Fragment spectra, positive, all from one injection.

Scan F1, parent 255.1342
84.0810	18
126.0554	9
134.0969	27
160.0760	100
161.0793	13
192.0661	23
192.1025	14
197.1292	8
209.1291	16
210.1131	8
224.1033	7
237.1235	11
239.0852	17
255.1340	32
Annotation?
Ion formula probably C12H19N2O4+.
Peak formulas, by exact mass: 84.0810: C5H10N+; 126.0554: C6H8NO2+; 134.0969: C9H12N+; 160.0760: C10H10NO+ (C2H9NO3 lost); 192.0661: C10H10NO3+ (C2H9NO lost); 192.1025: C11H14NO2+ (CH5NO2 lost); 197.1292: C10H17N2O2+ (C2H2O2 lost); 209.1291: C11H17N2O2+ (CH2O2 lost); 210.1131: C11H16NO3+ (CH3NO lost); 237.1235: C12H17N2O3+ (H2O lost); 255.1340: C12H19N2O4+ (precursor)

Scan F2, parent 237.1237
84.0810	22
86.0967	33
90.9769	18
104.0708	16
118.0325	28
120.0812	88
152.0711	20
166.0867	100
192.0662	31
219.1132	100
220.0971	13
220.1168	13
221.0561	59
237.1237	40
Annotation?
The ion is C12H17N2O3+.
Peak formulas, by exact mass: 84.0810: C5H10N+; 86.0967: C5H12N+; 104.0708: C4H10NO2+; 120.0812: C8H10N+; 152.0711: C8H10NO2+ (C4H7NO lost); 166.0867: C9H12NO2+ (C3H5NO lost); 192.0662: C10H10NO3+ (C2H7N lost); 219.1132: C12H15N2O2+ (H2O lost); 220.0971: C12H14NO3+ (NH3 lost); 237.1237: C12H17N2O3+ (precursor)

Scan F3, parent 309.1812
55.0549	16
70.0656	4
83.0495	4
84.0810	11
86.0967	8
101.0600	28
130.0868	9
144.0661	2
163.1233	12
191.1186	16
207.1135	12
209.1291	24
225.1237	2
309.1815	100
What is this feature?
The ion is C16H25N2O4+.
Peak formulas, by exact mass: 55.0549: C4H7+; 70.0656: C4H8N+; 83.0495: C5H7O+; 84.0810: C5H10N+; 86.0967: C5H12N+; 101.0600: C5H9O2+; 130.0868: C6H12NO2+; 144.0661: C6H10NO3+; 163.1233: C10H15N2+; 191.1186: C11H15N2O+; 207.1135: C11H15N2O2+; 209.1291: C11H17N2O2+; 225.1237: C11H17N2O3+ (C5H8O lost); 309.1815: C16H25N2O4+ (precursor)

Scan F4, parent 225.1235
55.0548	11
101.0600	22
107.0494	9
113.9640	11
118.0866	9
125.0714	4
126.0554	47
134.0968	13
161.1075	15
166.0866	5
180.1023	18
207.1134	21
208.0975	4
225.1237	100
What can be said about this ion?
The ion is C11H17N2O3+.
Peak formulas, by exact mass: 55.0548: C4H7+; 101.0600: C5H9O2+; 107.0494: C7H7O+; 118.0866: C5H12NO2+; 125.0714: C6H9N2O+; 126.0554: C6H8NO2+ (C5H9NO lost); 134.0968: C9H12N+ (C2H5NO3 lost); 161.1075: C10H13N2+ (CH2O2 + H2O lost); 166.0866: C9H12NO2+ (C2H5NO lost); 180.1023: C10H14NO2+ (CH3NO lost); 207.1134: C11H15N2O2+ (H2O lost); 208.0975: C11H14NO3+ (NH3 lost); 225.1237: C11H17N2O3+ (precursor)

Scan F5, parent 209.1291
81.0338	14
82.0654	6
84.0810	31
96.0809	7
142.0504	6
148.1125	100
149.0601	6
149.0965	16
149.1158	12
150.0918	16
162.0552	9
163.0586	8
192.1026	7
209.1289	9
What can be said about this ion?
The ion is C11H17N2O2+.
Peak formulas, by exact mass: 81.0338: C5H5O+; 82.0654: C5H8N+; 84.0810: C5H10N+; 96.0809: C6H10N+; 148.1125: C10H14N+ (CH3NO2 lost); 149.0601: C9H9O2+ (C2H8N2 lost); 149.0965: C10H13O+ (CH4N2O lost); 150.0918: C9H12NO+ (C2H5NO lost); 192.1026: C11H14NO2+ (NH3 lost); 209.1289: C11H17N2O2+ (precursor)

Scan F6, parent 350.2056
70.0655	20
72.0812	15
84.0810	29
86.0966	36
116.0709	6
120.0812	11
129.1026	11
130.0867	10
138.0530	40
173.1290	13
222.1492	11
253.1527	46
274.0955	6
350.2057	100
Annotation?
Ion C16H29N3NaO4+, likely [M+Na]+ of C16H29N3O4; structure open. Class: Carboxylic acids and derivatives.
Peak formulas, by exact mass: 70.0655: C4H8N+; 72.0812: C4H10N+; 84.0810: C5H10N+; 86.0966: C5H12N+; 116.0709: C5H10NO2+; 120.0812: C8H10N+; 129.1026: C6H13N2O+; 130.0867: C6H12NO2+; 138.0530: C5H9NNaO2+; 173.1290: C8H17N2O2+; 222.1492: C13H20NO2+; 253.1527: C11H22N2NaO3+ (C5H7NO lost); 350.2057: C16H29N3NaO4+ (precursor)
Chance of each structure for C16H29N3O4 [M+Na]+: Ile-Val-Pro, CCC(C)C(N)C(=O)NC(C(=O)N1CCCC1C(=O)O)C(C)C 0.04; Leu-Val-Pro, CC(C)CC(N)C(=O)NC(C(=O)N1CCCC1C(=O)O)C(C)C 0.03; Val-Ile-Pro, CCC(C)C(NC(=O)C(N)C(C)C)C(=O)N1CCCC1C(=O)O 0.03; other 0.90

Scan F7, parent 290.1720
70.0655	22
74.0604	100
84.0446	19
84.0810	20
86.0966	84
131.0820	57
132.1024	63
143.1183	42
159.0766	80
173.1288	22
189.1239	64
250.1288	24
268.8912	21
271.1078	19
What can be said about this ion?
Ion C12H24N3O5+, likely [M+H]+ of C12H23N3O5; structure open. Class: Carboxylic acids and derivatives.
Peak formulas, by exact mass: 70.0655: C4H8N+; 74.0604: C3H8NO+; 84.0446: C4H6NO+; 84.0810: C5H10N+; 86.0966: C5H12N+; 131.0820: C5H11N2O2+; 132.1024: C6H14NO2+; 143.1183: C7H15N2O+; 159.0766: C6H11N2O3+; 173.1288: C8H17N2O2+; 189.1239: C8H17N2O3+
Chance of each structure for C12H23N3O5 [M+H]+: Thr-Gly-Leu, CC(C)CC(NC(=O)CNC(=O)C(N)C(C)O)C(=O)O 0.29; Thr-Gly-Ile, CCC(C)C(NC(=O)CNC(=O)C(N)C(C)O)C(=O)O 0.13; other 0.58

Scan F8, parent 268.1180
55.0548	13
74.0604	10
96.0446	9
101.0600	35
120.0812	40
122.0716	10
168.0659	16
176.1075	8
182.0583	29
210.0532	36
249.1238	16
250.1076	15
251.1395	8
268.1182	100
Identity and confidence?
Ion formula probably C13H18NO5+.
Peak formulas, by exact mass: 55.0548: C4H7+; 74.0604: C3H8NO+; 96.0446: C5H6NO+; 101.0600: C5H9O2+; 120.0812: C8H10N+; 168.0659: C8H10NO3+; 176.1075: C11H14NO+ (C2H4O4 lost); 182.0583: C9H10O4+•; 210.0532: C10H10O5+•; 250.1076: C13H16NO4+ (H2O lost); 268.1182: C13H18NO5+ (precursor)

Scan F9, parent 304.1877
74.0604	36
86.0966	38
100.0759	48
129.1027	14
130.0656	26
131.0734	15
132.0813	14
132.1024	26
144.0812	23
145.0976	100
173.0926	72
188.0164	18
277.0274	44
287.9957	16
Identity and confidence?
Ion C13H26N3O5+, likely [M+H]+ of C13H25N3O5; structure open.
Peak formulas, by exact mass: 74.0604: C3H8NO+; 86.0966: C5H12N+; 100.0759: C5H10NO+; 129.1027: C6H13N2O+; 130.0656: C9H8N+; 131.0734: C9H9N+•; 132.0813: C9H10N+; 132.1024: C6H14NO2+; 144.0812: C10H10N+; 145.0976: C6H13N2O2+; 173.0926: C7H13N2O3+
Chance of each structure for C13H25N3O5 [M+H]+: Ala-Thr-Leu, CC(C)CC(NC(=O)C(NC(=O)C(C)N)C(C)O)C(=O)O 0.08; Ala-Thr-Ile, CCC(C)C(NC(=O)C(NC(=O)C(C)N)C(C)O)C(=O)O 0.05; other 0.87

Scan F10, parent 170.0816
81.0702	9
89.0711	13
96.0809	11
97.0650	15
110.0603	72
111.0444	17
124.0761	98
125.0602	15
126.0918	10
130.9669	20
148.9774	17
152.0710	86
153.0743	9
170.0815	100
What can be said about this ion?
The ion is C8H12NO3+. Possibly formed in the source.
Peak formulas, by exact mass: 81.0702: C6H9+ (C2H3NO3 lost); 96.0809: C6H10N+ (C2H2O3 lost); 97.0650: C6H9O+ (C2H3NO2 lost); 110.0603: C6H8NO+ (C2H4O2 lost); 111.0444: C6H7O2+ (C2H5NO lost); 124.0761: C7H10NO+ (CH2O2 lost); 125.0602: C7H9O2+ (CH3NO lost); 126.0918: C7H12NO+ (CO2 lost); 152.0710: C8H10NO2+ (H2O lost); 170.0815: C8H12NO3+ (precursor)

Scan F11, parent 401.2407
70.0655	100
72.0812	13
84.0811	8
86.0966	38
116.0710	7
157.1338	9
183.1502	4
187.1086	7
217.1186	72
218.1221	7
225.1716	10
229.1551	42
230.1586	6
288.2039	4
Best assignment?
Ion C18H33N4O6+, likely [M+H]+ of C18H32N4O6; structure open. Class: Polypeptides.
Peak formulas, by exact mass: 70.0655: C4H8N+; 72.0812: C4H10N+; 84.0811: C5H10N+; 86.0966: C5H12N+; 116.0710: C5H10NO2+; 157.1338: C8H17N2O+; 187.1086: C8H15N2O3+; 217.1186: C9H17N2O4+; 225.1716: C11H21N4O+; 229.1551: C11H21N2O3+

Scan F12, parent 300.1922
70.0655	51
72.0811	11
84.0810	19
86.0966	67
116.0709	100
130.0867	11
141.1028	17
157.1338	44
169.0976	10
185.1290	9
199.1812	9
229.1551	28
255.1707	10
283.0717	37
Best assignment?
Ion C14H26N3O4+, likely [M+H]+ of C14H25N3O4; structure open. Class: Carboxylic acids and derivatives.
Peak formulas, by exact mass: 70.0655: C4H8N+; 72.0811: C4H10N+; 84.0810: C5H10N+; 86.0966: C5H12N+; 116.0709: C5H10NO2+; 130.0867: C6H12NO2+; 141.1028: C7H13N2O+; 157.1338: C8H17N2O+; 169.0976: C8H13N2O2+; 185.1290: C9H17N2O2+; 199.1812: C11H23N2O+; 229.1551: C11H21N2O3+ (C3H5NO lost); 255.1707: C13H23N2O3+ (CH3NO lost)
Chance of each structure for C14H25N3O4 [M+H]+: Ala-Ile-Pro, CCC(C)C(NC(=O)C(C)N)C(=O)N1CCCC1C(=O)O 0.50; Ala-Leu-Pro, CC(C)CC(NC(=O)C(C)N)C(=O)N1CCCC1C(=O)O 0.04; Leu-Ala-Pro, CC(C)CC(N)C(=O)NC(C)C(=O)N1CCCC1C(=O)O 0.03; other 0.43

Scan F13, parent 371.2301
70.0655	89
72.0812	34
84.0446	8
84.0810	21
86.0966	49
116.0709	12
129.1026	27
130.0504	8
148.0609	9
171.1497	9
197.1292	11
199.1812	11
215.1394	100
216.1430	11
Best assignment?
Ion C17H31N4O5+, likely [M+H]+ of C17H30N4O5; structure open. Class: Polypeptides.
Peak formulas, by exact mass: 70.0655: C4H8N+; 72.0812: C4H10N+; 84.0446: C4H6NO+; 84.0810: C5H10N+; 86.0966: C5H12N+; 116.0709: C5H10NO2+; 129.1026: C6H13N2O+; 130.0504: C5H8NO3+; 148.0609: C5H10NO4+; 171.1497: C9H19N2O+; 197.1292: C10H17N2O2+; 199.1812: C11H23N2O+; 215.1394: C10H19N2O3+
Chance of each structure for C17H30N4O5 [M+H]+: CC(C)C(NC(=O)C1CCCN1C(=O)C(NC(=O)CN)C(C)C)C(=O)O (in silico) 0.13; CCC(C)C(NC(N)=O)C(=O)N1CCCC1C(=O)NC(C(=O)O)C(C)C (in silico) 0.03; other 0.84

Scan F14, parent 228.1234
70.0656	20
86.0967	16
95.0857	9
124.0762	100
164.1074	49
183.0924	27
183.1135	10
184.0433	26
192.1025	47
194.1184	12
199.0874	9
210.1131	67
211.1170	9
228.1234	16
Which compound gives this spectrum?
Ion C11H18NO4+, likely [M+H]+ of C11H17NO4; structure open.
Peak formulas, by exact mass: 70.0656: C4H8N+; 86.0967: C5H12N+; 95.0857: C7H11+; 124.0762: C7H10NO+; 164.1074: C10H14NO+ (CH2O2 + H2O lost); 192.1025: C11H14NO2+ (2 H2O lost); 210.1131: C11H16NO3+ (H2O lost); 228.1234: C11H18NO4+ (precursor)

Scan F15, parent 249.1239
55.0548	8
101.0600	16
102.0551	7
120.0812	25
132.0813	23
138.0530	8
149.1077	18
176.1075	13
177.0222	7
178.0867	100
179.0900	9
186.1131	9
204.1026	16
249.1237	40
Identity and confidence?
Ion C13H17N2O3+, likely [M+H]+ of C13H16N2O3; structure open.
Peak formulas, by exact mass: 55.0548: C4H7+; 101.0600: C5H9O2+; 102.0551: C4H8NO2+; 120.0812: C8H10N+; 132.0813: C9H10N+; 149.1077: C9H13N2+; 176.1075: C11H14NO+ (C2H3NO2 lost); 178.0867: C10H12NO2+ (C3H5NO lost); 204.1026: C12H14NO2+ (CH3NO lost); 249.1237: C13H17N2O3+ (precursor)

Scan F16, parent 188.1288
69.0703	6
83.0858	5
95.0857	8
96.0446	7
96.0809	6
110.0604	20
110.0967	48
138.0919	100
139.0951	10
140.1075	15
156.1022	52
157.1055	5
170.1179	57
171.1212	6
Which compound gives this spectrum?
The ion is C9H18NO3+.
Peak formulas, by exact mass: 69.0703: C5H9+; 83.0858: C6H11+; 95.0857: C7H11+ (C2H7NO3 lost); 96.0446: C5H6NO+ (C4H12O2 lost); 96.0809: C6H10N+ (C3H8O3 lost); 110.0604: C6H8NO+ (C3H10O2 lost); 110.0967: C7H12N+ (C2H6O3 lost); 138.0919: C8H12NO+ (CH6O2 lost); 140.1075: C8H14NO+ (CH4O2 lost); 156.1022: C8H14NO2+ (CH4O lost); 170.1179: C9H16NO2+ (H2O lost)

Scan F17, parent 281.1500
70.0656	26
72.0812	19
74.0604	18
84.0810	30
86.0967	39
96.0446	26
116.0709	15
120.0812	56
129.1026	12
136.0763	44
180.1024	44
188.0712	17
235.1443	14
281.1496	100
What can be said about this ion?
Ion C14H21N2O4+, likely [M+H]+ of C14H20N2O4; structure open. Class: Carboxylic acids and derivatives.
Peak formulas, by exact mass: 70.0656: C4H8N+; 72.0812: C4H10N+; 74.0604: C3H8NO+; 84.0810: C5H10N+; 86.0967: C5H12N+; 96.0446: C5H6NO+; 116.0709: C5H10NO2+; 120.0812: C8H10N+; 129.1026: C6H13N2O+; 136.0763: C8H10NO+; 180.1024: C10H14NO2+; 188.0712: C11H10NO2+ (C3H11NO2 lost); 235.1443: C13H19N2O2+ (CH2O2 lost); 281.1496: C14H21N2O4+ (precursor)

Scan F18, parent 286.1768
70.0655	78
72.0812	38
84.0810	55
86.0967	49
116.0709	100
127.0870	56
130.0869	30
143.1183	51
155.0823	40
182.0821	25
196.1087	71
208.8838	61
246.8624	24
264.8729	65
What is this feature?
The ion is C13H24N3O4+. This ion alone may not settle the call.
Peak formulas, by exact mass: 70.0655: C4H8N+; 72.0812: C4H10N+; 84.0810: C5H10N+; 86.0967: C5H12N+; 116.0709: C5H10NO2+; 127.0870: C6H11N2O+; 130.0869: C6H12NO2+; 143.1183: C7H15N2O+; 155.0823: C7H11N2O2+; 182.0821: C9H12NO3+; 196.1087: C9H14N3O2+ (C4H10O2 lost)

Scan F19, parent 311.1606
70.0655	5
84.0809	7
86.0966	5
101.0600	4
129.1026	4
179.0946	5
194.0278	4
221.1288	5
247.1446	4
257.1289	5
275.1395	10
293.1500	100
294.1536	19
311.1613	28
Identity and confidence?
Ion formula probably C15H23N2O5+.
Peak formulas, by exact mass: 70.0655: C4H8N+; 84.0809: C5H10N+; 86.0966: C5H12N+; 221.1288: C12H17N2O2+ (C3H6O3 lost); 257.1289: C15H17N2O2+ (3 H2O lost); 275.1395: C15H19N2O3+ (2 H2O lost); 293.1500: C15H21N2O4+ (H2O lost); 311.1613: C15H23N2O5+ (precursor)

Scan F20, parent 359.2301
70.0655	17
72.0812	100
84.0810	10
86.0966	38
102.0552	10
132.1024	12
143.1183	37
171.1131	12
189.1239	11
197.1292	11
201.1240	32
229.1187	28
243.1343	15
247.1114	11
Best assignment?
Ion C16H31N4O5+, likely [M+H]+ of C16H30N4O5; structure open.
Peak formulas, by exact mass: 70.0655: C4H8N+; 72.0812: C4H10N+; 84.0810: C5H10N+; 86.0966: C5H12N+; 102.0552: C4H8NO2+; 132.1024: C6H14NO2+; 143.1183: C7H15N2O+; 171.1131: C8H15N2O2+; 189.1239: C8H17N2O3+; 197.1292: C10H17N2O2+; 201.1240: C9H17N2O3+; 229.1187: C10H17N2O4+; 243.1343: C11H19N2O4+

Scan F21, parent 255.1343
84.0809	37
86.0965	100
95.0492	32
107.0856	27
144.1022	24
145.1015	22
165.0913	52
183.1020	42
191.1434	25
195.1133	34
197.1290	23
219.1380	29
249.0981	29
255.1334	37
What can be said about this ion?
Ion formula probably C12H19N2O4+.
Peak formulas, by exact mass: 84.0809: C5H10N+; 86.0965: C5H12N+; 95.0492: C6H7O+; 107.0856: C8H11+; 144.1022: C7H14NO2+; 145.1015: C11H13+; 165.0913: C10H13O2+ (C2H6N2O2 lost); 183.1020: C10H15O3+ (C2H4N2O lost); 195.1133: C10H15N2O2+ (C2H4O2 lost); 197.1290: C10H17N2O2+ (C2H2O2 lost); 255.1334: C12H19N2O4+ (precursor)

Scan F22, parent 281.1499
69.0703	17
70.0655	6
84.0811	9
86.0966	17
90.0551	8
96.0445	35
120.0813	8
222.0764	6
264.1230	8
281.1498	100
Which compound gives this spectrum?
Ion C14H21N2O4+, likely [M+H]+ of C14H20N2O4; structure open. Class: Carboxylic acids and derivatives.
Peak formulas, by exact mass: 69.0703: C5H9+; 70.0655: C4H8N+; 84.0811: C5H10N+; 86.0966: C5H12N+; 90.0551: C3H8NO2+; 96.0445: C5H6NO+; 120.0813: C8H10N+; 222.0764: C11H12NO4+ (C3H9N lost); 264.1230: C14H18NO4+ (NH3 lost); 281.1498: C14H21N2O4+ (precursor)

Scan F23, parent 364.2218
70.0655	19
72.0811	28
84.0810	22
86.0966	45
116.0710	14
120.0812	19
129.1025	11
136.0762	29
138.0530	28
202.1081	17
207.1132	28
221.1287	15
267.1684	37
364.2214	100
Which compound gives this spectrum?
Ion C17H31N3NaO4+, likely [M+Na]+ of C17H31N3O4; structure open.
Peak formulas, by exact mass: 70.0655: C4H8N+; 72.0811: C4H10N+; 84.0810: C5H10N+; 86.0966: C5H12N+; 116.0710: C5H10NO2+; 120.0812: C8H10N+; 129.1025: C6H13N2O+; 136.0762: C8H10NO+; 138.0530: C5H9NNaO2+; 202.1081: C9H16NO4+; 207.1132: C11H15N2O2+; 221.1287: C12H17N2O2+; 267.1684: C12H24N2NaO3+ (C5H7NO lost); 364.2214: C17H31N3NaO4+ (precursor)

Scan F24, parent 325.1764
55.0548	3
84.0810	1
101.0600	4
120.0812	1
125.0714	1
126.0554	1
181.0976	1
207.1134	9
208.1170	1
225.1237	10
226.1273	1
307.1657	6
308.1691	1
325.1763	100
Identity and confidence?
Ion formula probably C16H25N2O5+.
Peak formulas, by exact mass: 55.0548: C4H7+; 84.0810: C5H10N+; 101.0600: C5H9O2+; 120.0812: C8H10N+; 125.0714: C6H9N2O+; 126.0554: C6H8NO2+; 181.0976: C9H13N2O2+; 207.1134: C11H15N2O2+; 225.1237: C11H17N2O3+; 307.1657: C16H23N2O4+ (H2O lost); 325.1763: C16H25N2O5+ (precursor)

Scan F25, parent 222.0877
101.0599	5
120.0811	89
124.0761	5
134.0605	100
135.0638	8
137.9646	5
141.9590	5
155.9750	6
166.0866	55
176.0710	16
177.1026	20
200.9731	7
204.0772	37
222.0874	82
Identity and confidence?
Ion formula probably C10H12N3O3+.
Peak formulas, by exact mass: 101.0599: C5H9O2+; 120.0811: C8H10N+; 124.0761: C7H10NO+ (C3H2N2O2 lost); 134.0605: C8H8NO+ (C2H4N2O2 lost); 166.0866: C9H12NO2+ (CN2O lost); 204.0772: C10H10N3O2+ (H2O lost); 222.0874: C10H12N3O3+ (precursor)

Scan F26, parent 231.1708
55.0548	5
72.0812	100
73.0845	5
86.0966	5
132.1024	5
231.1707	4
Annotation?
Ion C11H23N2O3+, likely [M+H]+ of C11H22N2O3; structure open. Class: Carboxylic acids and derivatives.
Peak formulas, by exact mass: 55.0548: C4H7+; 72.0812: C4H10N+; 86.0966: C5H12N+; 132.1024: C6H14NO2+ (C5H9NO lost); 231.1707: C11H23N2O3+ (precursor)
Chance of each structure for C11H22N2O3 [M+H]+: Valylleucine, CC(C)CC(NC(=O)C(N)C(C)C)C(=O)O 0.08; ValylIsoleucine, CCC(C)C(NC(=O)C(N)C(C)C)C(=O)O 0.05; other 0.87

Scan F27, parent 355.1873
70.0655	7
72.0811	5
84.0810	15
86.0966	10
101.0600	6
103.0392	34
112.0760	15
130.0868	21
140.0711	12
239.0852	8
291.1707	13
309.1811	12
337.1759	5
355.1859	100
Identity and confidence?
Ion formula probably C17H27N2O6+.
Peak formulas, by exact mass: 70.0655: C4H8N+; 72.0811: C4H10N+; 84.0810: C5H10N+; 86.0966: C5H12N+; 101.0600: C5H9O2+; 103.0392: C4H7O3+; 112.0760: C6H10NO+; 130.0868: C6H12NO2+; 140.0711: C7H10NO2+; 291.1707: C16H23N2O3+ (CH2O2 + H2O lost); 309.1811: C16H25N2O4+ (CH2O2 lost); 337.1759: C17H25N2O5+ (H2O lost); 355.1859: C17H27N2O6+ (precursor)
Chance of each structure for C17H26N2O6 [M+H]+: CC(C)CC1C(=O)N2CCCC2C2(O)OC(C(=O)O)(C(C)C)C(=O)N12 0.10; other 0.90

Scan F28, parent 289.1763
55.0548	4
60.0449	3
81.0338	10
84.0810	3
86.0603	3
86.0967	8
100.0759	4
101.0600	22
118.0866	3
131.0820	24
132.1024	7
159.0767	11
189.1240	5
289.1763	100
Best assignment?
The ion is C13H25N2O5+. Class: Carboxylic acids and derivatives.
Peak formulas, by exact mass: 55.0548: C4H7+; 60.0449: C2H6NO+; 81.0338: C5H5O+; 84.0810: C5H10N+; 86.0603: C4H8NO+; 86.0967: C5H12N+; 100.0759: C5H10NO+; 101.0600: C5H9O2+; 118.0866: C5H12NO2+; 131.0820: C5H11N2O2+; 132.1024: C6H14NO2+; 159.0767: C6H11N2O3+; 189.1240: C8H17N2O3+; 289.1763: C13H25N2O5+ (precursor)

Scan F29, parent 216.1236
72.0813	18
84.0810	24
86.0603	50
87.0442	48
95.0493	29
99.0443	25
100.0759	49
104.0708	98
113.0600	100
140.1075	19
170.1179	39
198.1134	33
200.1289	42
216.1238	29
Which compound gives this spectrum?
The ion is C10H18NO4+. Class: Carboxylic acids and derivatives.
Peak formulas, by exact mass: 72.0813: C4H10N+; 84.0810: C5H10N+; 86.0603: C4H8NO+; 87.0442: C4H7O2+; 95.0493: C6H7O+; 99.0443: C5H7O2+; 100.0759: C5H10NO+; 104.0708: C4H10NO2+; 113.0600: C6H9O2+; 140.1075: C8H14NO+ (C2H4O3 lost); 170.1179: C9H16NO2+ (CH2O2 lost); 198.1134: C10H16NO3+ (H2O lost); 216.1238: C10H18NO4+ (precursor)

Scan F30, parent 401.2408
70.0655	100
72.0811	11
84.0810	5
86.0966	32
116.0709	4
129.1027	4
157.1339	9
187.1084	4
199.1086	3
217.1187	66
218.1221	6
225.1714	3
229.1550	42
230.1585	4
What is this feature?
Ion C18H33N4O6+, likely [M+H]+ of C18H32N4O6; structure open. Class: Polypeptides.
Peak formulas, by exact mass: 70.0655: C4H8N+; 72.0811: C4H10N+; 84.0810: C5H10N+; 86.0966: C5H12N+; 157.1339: C8H17N2O+; 217.1187: C9H17N2O4+; 229.1550: C11H21N2O3+
